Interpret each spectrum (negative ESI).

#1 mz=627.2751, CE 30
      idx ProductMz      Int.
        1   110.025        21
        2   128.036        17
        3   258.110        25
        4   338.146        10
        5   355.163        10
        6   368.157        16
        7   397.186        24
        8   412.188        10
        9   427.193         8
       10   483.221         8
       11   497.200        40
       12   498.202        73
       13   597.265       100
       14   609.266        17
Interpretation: Level 4: C31H38F2N6O6 | [M-H]-. It comes off at 130 s.
Peak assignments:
  609.266 C31H35F2N6O5- loss of H2O
  597.265 C30H35F2N6O5- loss of CH2O
  498.202 C24H27FN6O5-•
  338.146 C14H20N5O5-
  110.025 C5H4NO2-

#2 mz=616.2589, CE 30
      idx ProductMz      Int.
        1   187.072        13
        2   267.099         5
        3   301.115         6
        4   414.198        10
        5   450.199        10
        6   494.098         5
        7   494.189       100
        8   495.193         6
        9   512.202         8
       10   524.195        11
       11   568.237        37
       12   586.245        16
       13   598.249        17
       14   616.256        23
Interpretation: Level 4: C30H36F2N5O7-. It comes off at 125 s.
Peak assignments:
  616.256 precursor
  598.249 C30H34F2N5O6- loss of H2O
  568.237 C29H32F2N5O5- loss of CH4O2
  494.189 C27H26F2N3O4-
  187.072 C7H11N2O4-

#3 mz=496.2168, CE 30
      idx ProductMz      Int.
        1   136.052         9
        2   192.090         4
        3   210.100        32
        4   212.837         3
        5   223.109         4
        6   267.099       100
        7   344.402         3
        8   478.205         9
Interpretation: Ion formula C20H30N7O8-; adduct and structure open. Class: Polypeptides. (p = 0.97). It comes off at 133 s.
Peak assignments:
  478.205 C20H28N7O7- loss of H2O
  267.099 C12H15N2O5-
  210.100 C8H12N5O2-
  192.090 C8H10N5O-
  136.052 C6H6N3O-

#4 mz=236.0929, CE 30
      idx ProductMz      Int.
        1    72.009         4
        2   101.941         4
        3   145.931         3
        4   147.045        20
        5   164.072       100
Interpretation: Ion formula C12H14NO4-; adduct and structure open. Class: Carboxylic acids and derivatives. (p = 1.00). It comes off at 125 s.
Peak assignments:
  164.072 C9H10NO2- loss of C3H4O2
  147.045 C9H7O2- loss of C3H7NO2
  72.009 C2H2NO2-

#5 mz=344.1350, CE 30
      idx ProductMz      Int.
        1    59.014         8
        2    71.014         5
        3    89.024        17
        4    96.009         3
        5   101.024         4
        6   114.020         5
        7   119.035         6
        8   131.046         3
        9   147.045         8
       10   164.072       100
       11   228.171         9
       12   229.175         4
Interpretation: Ion formula C15H22NO8-; adduct and structure open. (p = 0.97). It comes off at 123 s.
Chance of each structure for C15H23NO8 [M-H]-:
  NC(Cc1ccccc1)C(=O)OC(O)C(O)C(O)C(O)C(O)CO 0.34
  O=C(O)C(Cc1ccccc1)NC(O)C(O)C(O)C(O)C(O)CO 0.08
  other 0.58
Peak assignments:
  164.072 C9H10NO2-
  147.045 C9H7O2-
  119.035 C4H7O4-
  114.020 C4H4NO3-
  89.024 C3H5O3-
  71.014 C3H3O2-
  59.014 C2H3O2-

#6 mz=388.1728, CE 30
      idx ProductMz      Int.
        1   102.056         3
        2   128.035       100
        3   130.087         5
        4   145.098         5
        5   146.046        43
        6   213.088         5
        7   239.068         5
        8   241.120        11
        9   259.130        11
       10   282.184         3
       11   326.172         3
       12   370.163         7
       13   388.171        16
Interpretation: C16H26N3O8-; most likely C16H27N3O8 as [M-H]-. No structure assigned. (p = 0.99). It comes off at 121 s.
Peak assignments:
  388.171 precursor
  370.163 C16H24N3O7- loss of H2O
  259.130 C11H19N2O5-
  241.120 C11H17N2O4-
  239.068 C10H11N2O5-
  213.088 C9H13N2O4-
  146.046 C5H8NO4-
  145.098 C6H13N2O2-
  130.087 C6H12NO2-
  128.035 C5H6NO3-

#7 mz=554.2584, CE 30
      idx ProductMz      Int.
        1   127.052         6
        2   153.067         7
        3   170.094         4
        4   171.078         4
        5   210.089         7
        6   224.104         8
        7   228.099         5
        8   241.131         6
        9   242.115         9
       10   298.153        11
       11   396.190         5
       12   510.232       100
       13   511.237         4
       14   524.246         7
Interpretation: C23H36N7O9-; most likely C23H37N7O9 as [M-H]-. No structure assigned. Class: Polypeptides. (p = 0.96). It comes off at 122 s.
Peak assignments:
  510.232 C21H32N7O8- loss of C2H4O
  396.190 C17H26N5O6-
  298.153 C12H20N5O4-
  241.131 C10H17N4O3-
  228.099 C9H14N3O4-
  224.104 C10H14N3O3-
  210.089 C9H12N3O3-
  153.067 C7H9N2O2-
  127.052 C5H7N2O2-

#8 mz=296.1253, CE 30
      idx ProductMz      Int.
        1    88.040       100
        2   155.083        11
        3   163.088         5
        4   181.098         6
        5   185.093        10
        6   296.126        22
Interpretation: C13H18N3O5-; most likely C13H19N3O5 as [M-H]-. No structure assigned. (p = 0.99). It comes off at 138 s.
Chance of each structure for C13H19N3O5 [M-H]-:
  CC(NC(=O)C1CCCN1C(=O)C1CCC(=O)N1)C(=O)O (in silico) 0.16
  other 0.84
Peak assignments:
  296.126 precursor
  185.093 C8H13N2O3-
  181.098 C9H13N2O2-
  163.088 C9H11N2O-
  155.083 C7H11N2O2-
  88.040 C3H6NO2-

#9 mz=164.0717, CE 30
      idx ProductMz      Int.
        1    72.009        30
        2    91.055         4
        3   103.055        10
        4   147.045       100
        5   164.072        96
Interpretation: Phenylalanine, NC(Cc1ccccc1)C(=O)O; C9H11NO2, [M-H]-. No standard was run. Class: Carboxylic acids and derivatives. (p = 0.97). It comes off at 126 s.
Chance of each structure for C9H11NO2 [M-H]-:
  Phenylalanine, NC(Cc1ccccc1)C(=O)O 0.97
  other 0.03
Peak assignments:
  164.072 precursor
  147.045 C9H7O2- loss of NH3
  103.055 C8H7- loss of CH3NO2
  72.009 C2H2NO2- loss of C7H8

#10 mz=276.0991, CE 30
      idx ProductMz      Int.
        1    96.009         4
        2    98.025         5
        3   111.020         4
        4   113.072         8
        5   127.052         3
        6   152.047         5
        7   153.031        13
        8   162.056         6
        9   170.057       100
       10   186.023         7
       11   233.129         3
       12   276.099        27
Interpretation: C13H14N3O4-; most likely C13H15N3O4 as [M-H]-. No structure assigned. Class: Carboxylic acids and derivatives. (p = 0.90). It comes off at 120 s.
Chance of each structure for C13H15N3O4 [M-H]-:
  NC(=O)CC1NC(=O)C(Cc2ccc(O)cc2)NC1=O (in silico) 0.18
  O=C1CNC(=O)C(Cc2ccc(O)cc2)NC(=O)CN1 (in silico) 0.03
  other 0.79
Peak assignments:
  276.099 precursor
  170.057 C6H8N3O3-
  162.056 C9H8NO2-
  153.031 C6H5N2O3-
  152.047 C6H6N3O2-
  113.072 C5H9N2O-
  111.020 C4H3N2O2-
  98.025 C4H4NO2-

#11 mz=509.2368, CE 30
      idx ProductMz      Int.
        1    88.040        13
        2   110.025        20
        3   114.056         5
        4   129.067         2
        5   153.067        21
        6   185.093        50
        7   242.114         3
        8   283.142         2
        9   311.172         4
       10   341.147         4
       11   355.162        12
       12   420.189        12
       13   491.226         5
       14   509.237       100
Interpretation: Ion formula C22H33N6O8-; adduct and structure open. (p = 0.99). It comes off at 124 s.
Peak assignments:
  509.237 precursor
  491.226 C22H31N6O7- loss of H2O
  420.189 C19H26N5O6- loss of C3H7NO2
  355.162 C15H23N4O6-
  341.147 C14H21N4O6-
  311.172 C14H23N4O4-
  283.142 C12H19N4O4-
  242.114 C10H16N3O4-
  185.093 C8H13N2O3-
  153.067 C7H9N2O2-
  129.067 C5H9N2O2-
  114.056 C5H8NO2-
  110.025 C5H4NO2-
  88.040 C3H6NO2-

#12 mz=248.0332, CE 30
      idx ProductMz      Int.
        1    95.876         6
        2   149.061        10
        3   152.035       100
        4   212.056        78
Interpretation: Ion formula C9H11ClNO5-; adduct and structure open. (p = 1.00). It comes off at 132 s.
Peak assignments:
  212.056 C9H10NO5- loss of HCl
  152.035 C7H6NO3- loss of C2H5ClO2
  149.061 C9H9O2- loss of H2ClNO3

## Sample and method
Species: Lacticaseibacillus casei
Acquired on: Thermo Orbitrap Exploris 120
Sample metadata: method: negative ion mode, reversed phase; medium: MRS; time: 2 hours; treatment: hydrogen peroxide oxidative stress; genotype: wild type; material: bacterial cells; dose: 1.5 mM
Study: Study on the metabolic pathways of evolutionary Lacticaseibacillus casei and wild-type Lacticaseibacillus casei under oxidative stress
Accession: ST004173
